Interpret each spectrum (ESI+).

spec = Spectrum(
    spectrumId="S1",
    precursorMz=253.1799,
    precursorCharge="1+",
    peaks=[(71.085, 21, "C5H11+"), (81.070, 15, "C6H9+"), (95.085, 20, "C7H11+"), (119.085, 16, "C9H11+"), (123.080, 16, "C8H11O+"), (125.059, 15, "C7H9O2+"), (177.127, 39, "C12H17O+ loss of C3H8O2"), (179.143, 27, "C12H19O+ loss of C3H6O2"), (193.158, 33, "C13H21O+ loss of C2H4O2"), (221.153, 100, "C14H21O2+ loss of CH4O")]
)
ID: The ion is C15H25O3+. Class: Fatty Acyls. Confidence 1.00. It comes off at 7.8 min.

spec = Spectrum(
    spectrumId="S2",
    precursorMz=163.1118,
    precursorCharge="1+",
    peaks=[(69.033, 18, "C4H5O+ loss of C7H10"), (79.054, 16, "C6H7+ loss of C5H8O"), (91.054, 23, "C7H7+ loss of C4H8O"), (93.070, 37, "C7H9+ loss of C4H6O"), (105.070, 31, "C8H9+ loss of C3H6O"), (107.085, 62, "C8H11+ loss of C3H4O"), (121.101, 33, "C9H13+ loss of C2H2O"), (135.117, 38, "C10H15+ loss of CO"), (145.101, 44, "C11H13+ loss of H2O"), (163.112, 100, "precursor")]
)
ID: The ion is C11H15O+. Confidence 1.00. It comes off at 7.8 min.

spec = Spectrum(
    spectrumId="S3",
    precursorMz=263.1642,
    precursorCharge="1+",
    peaks=[(71.049, 13, "C4H7O+"), (81.070, 13, "C6H9+"), (93.069, 13, "C7H9+"), (99.044, 51, "C5H7O2+"), (105.070, 13, "C8H9+"), (119.085, 16, "C9H11+"), (147.080, 15, "C10H11O+"), (161.096, 13, "C11H13O+"), (207.101, 19, "C12H15O3+ loss of C4H8"), (263.164, 100, "precursor")]
)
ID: The ion is C16H23O3+. Confidence 1.00. It comes off at 7.8 min.

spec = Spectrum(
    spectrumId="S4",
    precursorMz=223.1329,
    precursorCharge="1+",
    peaks=[(81.070, 15, "C6H9+"), (85.028, 25, "C4H5O2+"), (95.049, 22, "C6H7O+"), (125.107, 19), (137.096, 39, "C9H13O+ loss of C4H6O2"), (139.123, 64), (163.112, 14, "C11H15O+ loss of C2H4O2"), (165.091, 100, "C10H13O2+ loss of C3H6O"), (182.126, 19), (223.133, 43, "precursor")]
)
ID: The ion is C13H19O3+. Confidence 0.99. It comes off at 8.0 min.

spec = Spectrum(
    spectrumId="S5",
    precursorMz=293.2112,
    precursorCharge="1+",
    peaks=[(81.070, 36, "C6H9+"), (93.070, 32, "C7H9+"), (95.049, 31, "C6H7O+"), (95.085, 41, "C7H11+"), (107.085, 29, "C8H11+"), (109.101, 100, "C8H13+"), (127.111, 29, "C8H15O+"), (137.059, 32, "C8H9O2+"), (275.200, 51, "C18H27O2+ loss of H2O"), (293.211, 69, "precursor")]
)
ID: The ion is C18H29O3+. Class: Fatty Acyls. Confidence 1.00. It comes off at 8.0 min.

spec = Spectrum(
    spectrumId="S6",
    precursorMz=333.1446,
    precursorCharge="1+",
    peaks=[(109.101, 6, "C8H13+"), (136.076, 21, "C8H10NO+"), (241.097, 6, "C14H13N2O2+ loss of C3H8O3"), (255.113, 10, "C15H15N2O2+ loss of C2H6O3"), (259.108, 25, "C14H15N2O3+ loss of C3H6O2"), (268.873, 6), (273.123, 21, "C15H17N2O3+ loss of C2H4O2"), (301.118, 76, "C16H17N2O4+ loss of CH4O"), (315.134, 6, "C17H19N2O4+ loss of H2O"), (333.144, 100, "precursor")]
)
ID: Ion C17H21N2O5+, likely [M+H]+ of C17H20N2O5; structure open. Confidence 0.80. It comes off at 8.1 min.

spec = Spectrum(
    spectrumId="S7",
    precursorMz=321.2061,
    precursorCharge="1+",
    peaks=[(93.070, 17, "C7H9+"), (95.085, 11, "C7H11+"), (107.085, 13, "C8H11+"), (121.065, 29, "C8H9O+"), (135.080, 25, "C9H11O+"), (163.075, 14, "C10H11O2+"), (163.112, 12, "C11H15O+"), (261.185, 15, "C17H25O2+ loss of C2H4O2"), (271.169, 50, "C18H23O2+ loss of CH6O2"), (289.180, 100, "C18H25O3+ loss of CH4O")]
)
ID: Ion C19H29O4+, likely [M+H]+ of C19H28O4; structure open. Confidence 0.79. It comes off at 8.3 min.
Candidates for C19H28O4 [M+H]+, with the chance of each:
  CCC1=C(C=CC(=O)CCCCCCCC(=O)OC)CCC1=O 0.18
  something else 0.82

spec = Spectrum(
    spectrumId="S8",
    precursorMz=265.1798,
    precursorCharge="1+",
    peaks=[(57.033, 14, "C3H5O+"), (67.054, 13, "C5H7+"), (81.070, 21, "C6H9+"), (93.070, 14, "C7H9+"), (95.085, 18, "C7H11+"), (109.065, 100, "C7H9O+"), (109.101, 13, "C8H13+"), (123.080, 17, "C8H11O+"), (247.169, 16, "C16H23O2+ loss of H2O"), (265.180, 29, "precursor")]
)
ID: The ion is C16H25O3+. Confidence 1.00. It comes off at 8.3 min.

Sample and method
Instrument: Orbitrap Fusion Lumos
Method: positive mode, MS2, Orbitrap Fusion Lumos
Material: algal extract
Study: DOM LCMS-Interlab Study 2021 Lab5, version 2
